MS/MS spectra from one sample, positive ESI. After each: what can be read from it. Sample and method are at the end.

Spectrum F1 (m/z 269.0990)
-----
111.0046 1 (C3H4NaO3+)
125.0206 3 (C4H6NaO3+)
146.8483 1
167.0674 1 (C7H12NaO3+)
181.0830 11 (C8H14NaO3+ (loss of C3H4O3))
189.0870 1 (C10H14NaO2+ (loss of CH4O4))
207.0985 7 (C10H16NaO3+ (loss of CH2O3))
211.0929 1 (C9H16NaO4+ (loss of C2H2O2))
223.0942 4 (C10H16NaO4+ (loss of CH2O2))
224.7612 1
225.1082 1 (C10H18NaO4+ (loss of CO2))
251.0882 4 (C11H16NaO5+ (loss of H2O))
269.0988 100 (precursor)
-----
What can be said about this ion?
Ion C11H18NaO6+, likely [M+Na]+ of C11H18O6; structure open. Estimated probability 0.99. Retention 2.3 min.

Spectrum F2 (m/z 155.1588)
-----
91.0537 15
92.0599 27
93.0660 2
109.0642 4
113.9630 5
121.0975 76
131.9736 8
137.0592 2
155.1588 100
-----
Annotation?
Unknown. Retention 2.3 min.

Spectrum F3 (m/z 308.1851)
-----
122.0963 5 (C8H12N+)
152.0697 2
164.1064 24 (C10H14NO+)
169.0854 3 (C9H13O3+)
202.1584 19 (C14H20N+)
220.1689 2
244.1687 13 (C16H22NO+ (loss of CH2O2 + H2O))
272.1640 4 (C17H22NO2+ (loss of 2 H2O))
290.1739 74 (C17H24NO3+ (loss of H2O))
308.1843 100 (precursor)
-----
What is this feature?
Ion C17H26NO4+, likely [M+H]+ of C17H25NO4; structure open. Estimated probability 0.94. Retention 2.4 min.

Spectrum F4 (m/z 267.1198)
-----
89.0597 1
117.0543 5 (C5H9O3+)
123.0412 5 (C5H8NaO2+)
133.0854 1
161.0930 2 (C9H14NaO+)
167.0674 1
177.0883 1
179.1038 25 (C9H16NaO2+ (loss of C3H4O3))
191.0676 3 (C9H12NaO3+ (loss of C3H8O2))
203.1051 1
205.1193 1
209.0779 33 (C9H14NaO4+ (loss of C3H6O))
221.1145 4 (C11H18NaO3+ (loss of CH2O2))
231.0983 1
249.0730 1
249.1090 7 (C12H18NaO4+ (loss of H2O))
267.1197 100 (precursor)
-----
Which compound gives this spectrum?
Ion C12H20NaO5+, likely [M+Na]+ of C12H20O5; structure open. Estimated probability 0.90. Retention 2.9 min.

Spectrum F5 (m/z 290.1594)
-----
101.0592 11 (C5H9O2+)
109.0642 4
111.0436 6 (C6H7O2+)
121.1010 3
127.0749 27 (C7H11O2+)
139.1113 12 (C9H15O+)
157.1217 5 (C9H17O2+)
167.1062 16 (C10H15O2+)
168.1013 5 (C9H14NO2+)
169.0853 100 (C9H13O3+)
181.1219 2
185.1167 15 (C10H17O3+)
209.1170 4
219.1000 2
227.1271 32 (C12H19O4+ (loss of CH5NO2))
237.1114 4
255.1214 6 (C13H19O5+ (loss of H2O + NH3))
273.1323 9 (C13H21O6+ (loss of NH3))
290.1601 8 (precursor)
-----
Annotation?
Ion formula C13H24NO6+; adduct and structure open. Estimated probability 0.99. Retention 3.3 min.

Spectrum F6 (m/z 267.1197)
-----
123.0412 2 (C5H8NaO2+)
161.0934 1 (C9H14NaO+)
179.1038 13 (C9H16NaO2+ (loss of C3H4O3))
191.0673 2 (C9H12NaO3+ (loss of C3H8O2))
203.1048 1
207.0622 3 (C9H12NaO4+ (loss of C3H8O))
209.0777 27 (C9H14NaO4+ (loss of C3H6O))
221.1148 2 (C11H18NaO3+ (loss of CH2O2))
231.0991 1
249.1093 3 (C12H18NaO4+ (loss of H2O))
267.1194 100 (precursor)
-----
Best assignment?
Ion C12H20NaO5+, likely [M+Na]+ of C12H20O5; structure open. Estimated probability 0.91. Retention 3.4 min.

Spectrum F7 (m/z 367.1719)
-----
123.0418 1
125.0206 3 (C4H6NaO3+)
177.1241 1
181.0833 2 (C8H14NaO3+)
209.0780 6 (C9H14NaO4+)
223.0936 8 (C10H16NaO4+)
247.1305 1
261.1455 3
265.1013 1
265.1404 19
267.1218 1
279.1229 2 (C15H19O5+ (loss of C2H9NaO2))
279.1560 28
305.1726 2 (C16H26NaO4+ (loss of CH2O3))
307.1129 1
309.0949 1
309.1314 2
321.1313 1
321.1678 1
349.1253 1
349.1624 2 (C17H26NaO6+ (loss of H2O))
367.1715 100 (precursor)
-----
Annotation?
Ion C17H28NaO7+, likely [M+Na]+ of C17H28O7; structure open. Estimated probability 0.91. Retention 3.7 min.

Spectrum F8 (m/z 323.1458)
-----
179.0674 1 (C8H12NaO3+)
209.0786 1
235.0940 1
235.1298 16 (C12H20NaO3+ (loss of C3H4O3))
261.1456 1 (C14H22NaO3+ (loss of CH2O3))
265.1039 3 (C12H18NaO5+ (loss of C3H6O))
277.1402 2 (C14H22NaO4+ (loss of CH2O2))
305.1346 3 (C15H22NaO5+ (loss of H2O))
323.1451 100 (precursor)
-----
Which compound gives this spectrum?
Ion C15H24NaO6+, likely [M+Na]+ of C15H24O6; structure open. Estimated probability 0.92. Retention 3.8 min.

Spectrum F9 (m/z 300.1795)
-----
51.0804 3
68.0751 4
75.8727 4
96.1258 4
97.0731 3
139.1107 11 (C9H15O+)
163.0763 4
167.1069 16 (C10H15O2+)
185.1297 4
191.1061 23 (C12H15O2+)
201.0902 13 (C13H13O2+ (loss of C2H13NO3))
209.0773 4
209.1166 33 (C12H17O3+ (loss of C3H9NO2))
219.1011 41 (C13H15O3+ (loss of C2H11NO2))
229.8064 4
232.9833 4
237.1115 56 (C13H17O4+ (loss of C2H9NO))
251.8933 4
255.1219 100 (C13H19O5+ (loss of C2H7N))
300.1799 13 (precursor)
-----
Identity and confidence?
Ion formula C15H26NO5+; adduct and structure open. Estimated probability 0.99. Retention 4.0 min.

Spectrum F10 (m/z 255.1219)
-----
85.0285 2
107.0853 4 (C8H11+)
109.0643 13 (C7H9O+)
111.0437 14 (C6H7O2+)
113.0600 2
121.1006 5 (C9H13+)
123.0802 15
125.0959 2
129.0542 3
133.0643 3
135.0802 4 (C9H11O+)
139.1113 35 (C9H15O+)
149.0956 20 (C10H13O+)
151.0749 18 (C9H11O2+)
159.0799 11 (C11H11O+ (loss of C2H8O4))
161.0593 13 (C10H9O2+ (loss of C3H10O3))
163.1121 4 (C11H15O+ (loss of C2H4O4))
167.1061 33 (C10H15O2+ (loss of C3H4O3))
169.0851 10 (C9H13O3+ (loss of C4H6O2))
173.0956 15 (C12H13O+ (loss of CH6O4))
176.0828 2
177.0906 35 (C11H13O2+ (loss of C2H6O3))
191.1061 100 (C12H15O2+ (loss of CH2O2 + H2O))
195.1007 7 (C11H15O3+ (loss of C2H4O2))
197.0801 3
198.0802 3
199.0830 3
201.0905 51 (C13H13O2+ (loss of 3 H2O))
209.1165 56 (C12H17O3+ (loss of CH2O2))
219.1009 76 (C13H15O3+ (loss of 2 H2O))
237.1113 33 (C13H17O4+ (loss of H2O))
255.1209 35 (precursor)
-----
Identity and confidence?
Ion formula C13H19O5+; adduct and structure open. Estimated probability 1.00. May be an in-source fragment of F9. Retention 4.0 min.

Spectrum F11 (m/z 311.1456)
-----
97.0639 1 (C6H9O+)
101.9682 1
111.0045 1 (C3H4NaO3+)
111.0806 1 (C7H11O+)
121.0618 3 (C6H10NaO+)
123.0409 4 (C5H8NaO2+)
123.0795 1
125.0198 1 (C4H6NaO3+)
137.0568 1 (C6H10NaO2+)
153.0517 1 (C6H10NaO3+)
163.0721 1 (C8H12NaO2+)
167.0679 1 (C7H12NaO3+)
179.0673 2 (C8H12NaO3+)
181.0833 5 (C8H14NaO3+)
183.0618 2 (C7H12NaO4+)
193.0826 1 (C9H14NaO3+)
195.1007 1 (C11H15O3+)
196.0700 2
205.1205 1
207.0981 1 (C10H16NaO3+)
211.0924 1 (C9H16NaO4+)
223.0941 4
223.1295 4 (C11H20NaO3+ (loss of C3H4O3))
231.1325 1
237.1087 2 (C11H18NaO4+ (loss of C3H6O2))
247.1324 1
249.1452 9 (C13H22NaO3+ (loss of CH2O3))
251.0897 2 (C11H16NaO5+ (loss of C3H8O))
251.1246 9 (C12H20NaO4+ (loss of C2H4O2))
253.1028 3 (C11H18NaO5+ (loss of C3H6O))
265.1403 2 (C13H22NaO4+ (loss of CH2O2))
279.1180 1 (C13H20NaO5+ (loss of CH4O))
283.1708 1
293.1001 1
293.1345 7 (C14H22NaO5+ (loss of H2O))
311.1446 100 (precursor)
-----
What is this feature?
Ion C14H24NaO6+, likely [M+Na]+ of C14H24O6; structure open. Estimated probability 0.97. Retention 4.2 min.

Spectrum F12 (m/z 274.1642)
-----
101.0592 17 (C5H9O2+)
109.0641 7 (C7H9O+)
111.0435 16 (C6H7O2+)
111.0797 23 (C7H11O+)
113.0591 38 (C6H9O2+)
147.1163 6 (C11H15+)
151.1111 3
165.1265 4
169.1217 15 (C10H17O2+)
175.1110 8 (C12H15O+ (loss of CH9NO4))
183.1007 4
183.1372 7 (C11H19O2+ (loss of C2H5NO3))
193.1214 72 (C12H17O2+ (loss of CH7NO3))
203.1049 11 (C13H15O2+ (loss of H9NO3))
211.1318 56 (C12H19O3+ (loss of CH5NO2))
221.1163 58 (C13H17O3+ (loss of 2 H2O + NH3))
229.1425 2
239.1268 100 (C13H19O4+ (loss of H2O + NH3))
257.1374 26 (C13H21O5+ (loss of NH3))
274.1674 21
-----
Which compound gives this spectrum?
Ion formula C13H24NO5+; adduct and structure open. Estimated probability 1.00. Retention 4.4 min.

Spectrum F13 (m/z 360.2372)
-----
58.9925 2
109.0643 4
109.9931 3
111.0795 5 (C7H11O+)
113.0590 10 (C6H9O2+)
120.0394 2
153.0903 7 (C9H13O2+)
159.8729 3
167.1056 4 (C10H15O2+)
169.0853 100 (C9H13O3+)
169.1211 5 (C10H17O2+)
171.1007 9 (C9H15O3+)
191.1411 3
199.0952 3
202.0616 2
209.1525 6 (C13H21O2+)
211.9559 2
224.0963 4
228.0823 2
233.1550 2
243.1353 3
250.0108 3
251.1625 7 (C15H23O3+)
261.1476 5 (C16H21O3+ (loss of C2H13NO3))
279.1574 12 (C16H23O4+ (loss of C2H11NO2))
297.1686 12 (C16H25O5+ (loss of C2H9NO))
312.3258 2
315.1769 7 (C16H27O6+ (loss of C2H7N))
329.9319 2
360.2392 23 (precursor)
-----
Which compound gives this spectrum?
Ion formula C18H34NO6+; adduct and structure open. Estimated probability 0.94. Retention 4.5 min.

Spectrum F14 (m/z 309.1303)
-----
123.0412 1
123.0803 2
125.0205 1
163.0724 1
179.0668 2 (C8H12NaO3+)
191.0672 3 (C9H12NaO3+)
193.0829 4 (C9H14NaO3+)
203.1044 1
221.1140 4 (C11H18NaO3+ (loss of C3H4O3))
231.0982 1
247.1293 2 (C13H20NaO3+ (loss of CH2O3))
249.1090 6 (C12H18NaO4+ (loss of C2H4O2))
251.0881 41 (C11H16NaO5+ (loss of C3H6O))
251.1213 2
263.1258 1
291.1190 2 (C14H20NaO5+ (loss of H2O))
291.1570 1
309.1300 100 (precursor)
-----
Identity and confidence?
Ion C14H22NaO6+, likely [M+Na]+ of C14H22O6; structure open. Estimated probability 0.95. Retention 4.6 min.

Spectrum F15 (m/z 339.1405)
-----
111.0055 2
123.0413 6 (C5H8NaO2+)
123.0807 2
125.0206 6 (C4H6NaO3+)
136.0492 4
153.0520 2
169.0478 1
177.0898 1
181.0831 10 (C8H14NaO3+)
191.0690 2
191.1038 11 (C10H16NaO2+)
193.0839 2
209.0779 26 (C9H14NaO4+)
217.1211 1
223.0582 1
223.0935 2 (C10H16NaO4+)
225.0724 2 (C9H14NaO5+)
233.1142 2 (C12H18NaO3+)
235.0956 1
235.1319 2 (C14H19O3+)
251.0881 2 (C11H16NaO5+ (loss of C4H8O2))
251.1257 5
251.1617 2
253.0700 1
261.1085 4 (C13H18NaO4+ (loss of C2H6O3))
265.1051 2
267.0860 1
277.1792 1
279.1195 48 (C13H20NaO5+ (loss of C2H4O2))
281.1001 4
281.1346 6 (C13H22NaO5+ (loss of C2H2O2))
293.1356 1
321.1313 2 (C15H22NaO6+ (loss of H2O))
321.1686 1
339.1418 100 (precursor)
-----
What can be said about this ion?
Ion C15H24NaO7+, likely [M+Na]+ of C15H24O7; structure open. Estimated probability 0.94. Retention 4.6 min.

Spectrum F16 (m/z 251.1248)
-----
111.0047 2 (C3H4NaO3+)
123.0799 1
125.0592 1 (C7H9O2+)
162.1032 1
163.1088 17 (C9H16NaO+ (loss of C3H4O3))
189.1244 3 (C11H18NaO+ (loss of CH2O3))
191.1059 1
193.0839 1
205.1197 9 (C11H18NaO2+ (loss of CH2O2))
209.1175 1 (C12H17O3+ (loss of H3NaO))
233.1142 12 (C12H18NaO3+ (loss of H2O))
251.1246 100 (precursor)
-----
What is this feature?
Ion C12H20NaO4+, likely [M+Na]+ of C12H20O4; structure open. Estimated probability 0.96. Retention 4.6 min.

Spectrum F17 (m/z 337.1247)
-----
163.0722 2 (C8H12NaO2+)
189.0881 1 (C10H14NaO2+)
191.0672 1 (C9H12NaO3+)
193.0828 1 (C9H14NaO3+)
197.0410 1 (C7H10NaO5+)
209.0780 1 (C9H14NaO4+)
223.0560 1 (C9H12NaO5+)
223.0935 1 (C10H16NaO4+)
231.0985 1 (C12H16NaO3+)
233.1142 1 (C12H18NaO3+)
235.1301 1
237.0727 1 (C10H14NaO5+)
249.1093 12
249.1445 3 (C13H22NaO3+ (loss of C2O4))
275.1614 2
277.1039 5 (C13H18NaO5+ (loss of C2H4O2))
277.1383 1
279.1197 3
291.1187 3 (C14H20NaO5+ (loss of CH2O2))
291.1553 1
319.1134 1 (C15H20NaO6+ (loss of H2O))
319.1494 2
337.1235 100 (precursor)
-----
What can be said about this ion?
Ion C15H22NaO7+, likely [M+Na]+ of C15H22O7; structure open. Estimated probability 0.94. Retention 4.8 min.

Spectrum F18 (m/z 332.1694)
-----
101.0591 17 (C5H9O2+)
109.0641 10 (C7H9O+)
111.0434 16 (C6H7O2+)
121.1005 5 (C9H13+)
123.0797 3
123.1163 5 (C9H15+)
127.0741 2
139.1110 8 (C9H15O+)
149.0946 5 (C10H13O+)
167.1059 59 (C10H15O2+)
169.0852 100 (C9H13O3+)
173.0958 6 (C12H13O+)
181.1214 3
185.1159 3
191.1060 28 (C12H15O2+)
201.0908 5 (C13H13O2+)
209.1164 42 (C12H17O3+)
219.1006 24 (C13H15O3+)
227.1270 26 (C12H19O4+)
237.1112 36 (C13H17O4+ (loss of C2H9NO3))
255.1217 54 (C13H19O5+ (loss of C2H7NO2))
269.1368 13 (C14H21O5+ (loss of CH5NO2))
273.1324 6 (C13H21O6+ (loss of C2H5NO))
297.1316 8 (C15H21O6+ (loss of H2O + NH3))
315.1427 7 (C15H23O7+ (loss of NH3))
-----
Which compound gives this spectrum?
Ion C15H26NO7+, likely [M+NH4]+ of C15H22O7; structure open. Estimated probability 0.93. Retention 4.8 min.

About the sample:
Acquired on: LTQ Orbitrap Elite
Run details: material: sea spray aerosol on filter; run type: standard
Data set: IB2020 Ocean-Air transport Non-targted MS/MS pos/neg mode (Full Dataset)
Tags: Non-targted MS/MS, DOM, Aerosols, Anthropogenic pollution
